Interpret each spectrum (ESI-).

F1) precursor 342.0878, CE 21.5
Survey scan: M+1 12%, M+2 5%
    134.046	999 C4H8NO4-
    296.082	135 C11H14N5O3S- loss of CH2O2
    324.191	17
    99.924	13
    191.145	12
    86.022	11
    72.903	10
Result: Ion formula C12H16N5O5S-; adduct and structure open. Confidence 1.00. RT = 1.0 min

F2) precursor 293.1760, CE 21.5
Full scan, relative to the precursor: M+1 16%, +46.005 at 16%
    236.105	999 C13H16O4-•
    221.154	639 C14H21O2- loss of C3H4O2
    293.176	439 C17H25O4- precursor
    220.146	85
    71.012	73
    275.107	32
    237.111	12
Result: Ion formula C17H25O4-; adduct and structure open. Confidence 1.00. RT = 1.0 min

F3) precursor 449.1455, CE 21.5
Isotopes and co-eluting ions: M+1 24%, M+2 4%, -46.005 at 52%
    241.087	999 C15H13O3-
    112.984	33
    215.129	22
    355.098	15
    93.033	13
Result: Ion formula probably C22H25O10-. Confidence 0.78. RT = 1.1 min

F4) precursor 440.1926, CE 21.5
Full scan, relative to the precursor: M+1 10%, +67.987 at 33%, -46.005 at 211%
    334.166	999 C18H24NO5-
    394.187	763 C20H28NO7- loss of CH2O2
    376.175	109 C17H28O9-•
    99.007	84
    358.166	76 C20H24NO5- loss of CH6O4
    408.038	63
    328.083	51
    332.187	50 C19H26NO4-
    337.116	42
    394.136	39
    294.173	38
    395.105	33
    112.984	32
    350.198	28
    409.095	22
    367.876	20
    99.002	20
    423.817	20
    226.031	18
    112.066	17
Result: Ion formula C21H30NO9-; adduct and structure open. Confidence 1.00. RT = 1.2 min

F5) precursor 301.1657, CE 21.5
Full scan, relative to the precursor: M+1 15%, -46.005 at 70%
    255.160	999 C14H23O4- loss of CH2O2
    237.150	310 C14H21O3- loss of CH2O2 + H2O
    101.059	263
    59.012	173
    211.133	88 C12H19O3- loss of C3H6O3
    211.169	86
    301.167	71 C15H25O6- precursor
    141.091	58
    115.075	54
    265.850	44
    136.891	44
    199.850	41
    149.819	39
    129.090	38
    213.893	34
Result: Ion formula C15H25O6-; adduct and structure open. Confidence 0.99. RT = 1.2 min

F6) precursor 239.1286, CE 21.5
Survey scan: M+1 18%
    195.138	999 C12H19O2- loss of CO2
    239.129	241 C13H19O4- precursor
    154.062	147 C8H10O3-•
    101.059	43
    167.143	29
    182.057	24
    196.142	18
    195.175	16
    223.029	10
Result: Likely formula C13H20O4 ([M-H]-, ion C13H19O4-). Confidence 0.98. RT = 1.3 min.
Ranked candidates for C13H20O4 [M-H]-: CC(C)CC(=O)C1=C(O)C(CC(C)C)OC1=O 0.07; CC(C)(C)C(=O)C1(O)OC(=O)C=C1C(C)(C)C (in silico) 0.07; something else 0.86

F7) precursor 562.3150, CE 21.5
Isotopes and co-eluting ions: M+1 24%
    502.294	999 C25H45NO7P- loss of C2H4O2
    277.217	924 C18H29O2-
    265.147	86
    172.810	33
    145.172	27
Result: lysophosphatidylcholine; LPC 18:3; C26H48NO7P; [M+HCOO]-. RT = 1.4 min

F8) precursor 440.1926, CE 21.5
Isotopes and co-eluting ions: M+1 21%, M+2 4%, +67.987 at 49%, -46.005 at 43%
    334.166	999 C18H24NO5-
    394.187	247 C20H28NO7- loss of CH2O2
    294.171	38
    112.004	16
    350.197	11
    332.187	11
Result: Ion formula C21H30NO9-; adduct and structure open. Confidence 1.00. RT = 1.4 min

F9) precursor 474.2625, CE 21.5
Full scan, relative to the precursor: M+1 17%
    277.217	999 C18H29O2-
    474.262	271 C23H41NO7P- precursor
    214.049	34
    254.772	29
    142.123	29
    64.095	27
    104.890	25
    344.037	25
    224.741	24
Result: lysophosphatidylethanolamine; LPE 18:3; C23H42NO7P; [M-H]-. RT = 1.4 min

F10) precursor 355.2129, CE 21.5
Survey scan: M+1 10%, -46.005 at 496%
    309.207	999 C18H29O4- loss of CH2O2
    291.197	264
    171.102	193 C9H15O3-
    155.107	131 C9H15O2-
    112.985	120
    185.191	111 C12H25O-
    91.066	91
Result: Ion formula C19H31O6-; adduct and structure open. Confidence 1.00. RT = 1.4 min

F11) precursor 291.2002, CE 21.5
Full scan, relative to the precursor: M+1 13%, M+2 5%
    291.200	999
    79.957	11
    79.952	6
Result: Likely formula C15H32O3S ([M-H]-, ion C15H31O3S-). Confidence 0.97. RT = 1.5 min.
Ranked candidates for C15H32O3S [M-H]-: pentadecane-1-sulfonic acid, CCCCCCCCCCCCCCCS(=O)(=O)O 0.26; pentadecane-4-sulfonic acid, CCCCCCCCCCCC(CCC)S(=O)(=O)O 0.03; something else 0.71

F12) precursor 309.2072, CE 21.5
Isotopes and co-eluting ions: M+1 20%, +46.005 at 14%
    309.207	999 C18H29O4- precursor
    291.197	820 C18H27O3- loss of H2O
    155.107	264 C9H15O2-
    171.102	204 C9H15O3-
    193.123	151 C12H17O2-
    209.118	111 C12H17O3-
    137.096	93
    265.218	63 C17H29O2- loss of CO2
    247.206	34 C17H27O- loss of CH2O3
    153.091	30
    185.117	29
    83.049	25
    211.133	22
    263.201	21
    281.212	16
    115.075	14
    165.128	11
    139.112	11
    151.111	10
    103.060	9
    66.085	8
Result: Likely formula C18H30O4 ([M-H]-, ion C18H29O4-). Confidence 0.99. RT = 1.5 min

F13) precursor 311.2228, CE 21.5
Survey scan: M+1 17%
    311.223	999 C18H31O4- precursor
    171.102	290 C9H15O3-
    69.071	119 C5H9-
    69.075	96
    293.212	58 C18H29O3- loss of H2O
    201.113	53 C10H17O4-
    267.142	38
    139.112	33
    275.202	30 C18H27O2- loss of 2 H2O
    183.012	14
    60.974	13
    53.019	8
    268.921	8
    60.013	8
Result: Likely formula C18H32O4 ([M-H]-, ion C18H31O4-). Confidence 0.90. RT = 1.6 min

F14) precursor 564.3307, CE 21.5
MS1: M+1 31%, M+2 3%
    504.309	999 C25H47NO7P- loss of C2H4O2
    279.233	930 C18H31O2-
    56.036	55
    242.080	37
    279.201	17
Result: Fragments are those of a lysophosphatidylcholine. Mass fits LPC 18:2, C26H50NO7P, as [M+HCOO]-. Double-bond position and branching are not determined. RT = 1.7 min

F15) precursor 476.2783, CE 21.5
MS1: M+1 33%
    279.233	999 C18H31O2-
    476.278	386 C23H43NO7P- precursor
    214.048	30
    52.921	24
Result: Likely formula C23H44NO7P ([M-H]-, ion C23H43NO7P-). Confidence 1.00. RT = 1.8 min

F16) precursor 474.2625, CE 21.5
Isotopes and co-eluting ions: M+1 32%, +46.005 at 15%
    277.217	999 C18H29O2-
    474.263	729 C23H41NO7P- precursor
    69.987	115
    69.991	97
    196.038	78 C5H11NO5P-
    277.248	46
    325.185	26
    441.850	22
    277.194	21
    194.245	20
    104.017	20
    214.048	19
    232.111	19
Result: LPE 18:3, C23H42NO7P, [M-H]-; lysophosphatidylethanolamine by its class-specific fragments. RT = 1.8 min

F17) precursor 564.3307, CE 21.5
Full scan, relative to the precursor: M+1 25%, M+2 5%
    504.310	999 C25H47NO7P- loss of C2H4O2
    279.233	601 C18H31O2-
    56.036	57
    224.068	20
    70.943	18
    242.081	18
Result: Lipid: LPC 18:2 (C26H50NO7P, [M+HCOO]-). RT = 1.9 min

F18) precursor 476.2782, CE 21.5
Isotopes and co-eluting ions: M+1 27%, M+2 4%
    279.233	999 C18H31O2-
    476.278	453 C23H43NO7P- precursor
    196.037	32
    214.048	30
    52.921	26
Result: Likely formula C23H44NO7P ([M-H]-, ion C23H43NO7P-). Confidence 1.00. RT = 2.0 min

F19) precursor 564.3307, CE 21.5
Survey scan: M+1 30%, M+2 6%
    504.310	999 C25H47NO7P- loss of C2H4O2
    279.233	357 C18H31O2-
    56.036	58
    70.049	33
    224.069	32
Result: Fragments are those of a lysophosphatidylcholine. Mass fits LPC 18:2, C26H50NO7P, as [M+HCOO]-. The chain is known only by its carbons and double bonds. RT = 2.2 min

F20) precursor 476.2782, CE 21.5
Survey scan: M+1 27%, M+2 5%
    279.233	999 C18H31O2-
    476.278	720 C23H43NO7P- precursor
    196.037	85 C5H11NO5P-
    52.921	40
    214.048	22
Result: Likely formula C23H44NO7P ([M-H]-, ion C23H43NO7P-). Confidence 1.00. RT = 2.3 min

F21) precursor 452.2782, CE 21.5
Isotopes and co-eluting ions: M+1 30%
    255.233	999 C16H31O2-
    452.278	787 C21H43NO7P- precursor
    69.066	503
    69.071	444 C5H9-
    441.929	42
    214.048	36
    200.215	36
Result: lysophosphatidylethanolamine; LPE 16:0; C21H44NO7P; [M-H]-. RT = 2.4 min

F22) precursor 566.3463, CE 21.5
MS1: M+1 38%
    506.324	999 C25H49NO7P- loss of C2H4O2
    281.248	735 C18H33O2-
    260.874	99
    89.075	76
    274.766	73
    306.079	72
    199.866	68
    54.908	66
Result: LPC 18:1, C26H52NO7P, [M+HCOO]-; lysophosphatidylcholine by its class-specific fragments. RT = 2.4 min

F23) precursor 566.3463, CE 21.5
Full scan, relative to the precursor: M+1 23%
    506.325	999 C25H49NO7P- loss of C2H4O2
    281.248	542 C18H33O2-
    506.249	67
    64.907	30
    288.802	26
    59.940	25
    79.945	25
Result: Lipid: LPC 18:1 (C26H52NO7P, [M+HCOO]-). RT = 2.6 min

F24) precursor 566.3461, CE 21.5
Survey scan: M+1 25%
    506.325	999 C25H49NO7P- loss of C2H4O2
    281.249	599 C18H33O2-
    333.858	28
    318.118	25
    246.888	24
    506.385	19
Result: lysophosphatidylcholine; LPC 18:1; C26H52NO7P; [M+HCOO]-. RT = 2.8 min

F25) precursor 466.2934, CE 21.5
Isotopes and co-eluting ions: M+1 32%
    269.248	999 C17H33O2-
    466.294	975 C22H45NO7P- precursor
    196.037	105 C5H11NO5P-
    191.951	74
    227.268	72
    276.326	64
    304.773	63
Result: Level 3: LPE 17:0 | C22H46NO7P | [M-H]-. RT = 3.0 min

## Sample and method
Source: Solanum lycopersicum
MS platform: Thermo Q Exactive Plus Orbitrap
Sample metadata: strain: Moneymaker; extract: isopropanol/chloroform/methanol lipid extraction; material: roots; treatment: hypoxia (48 h waterlogging); method: C30 reversed phase, negative mode; chromatography: Reversed phase; Thermo Accucore C30 (150 x 2.1mm,2.6um)
Dataset: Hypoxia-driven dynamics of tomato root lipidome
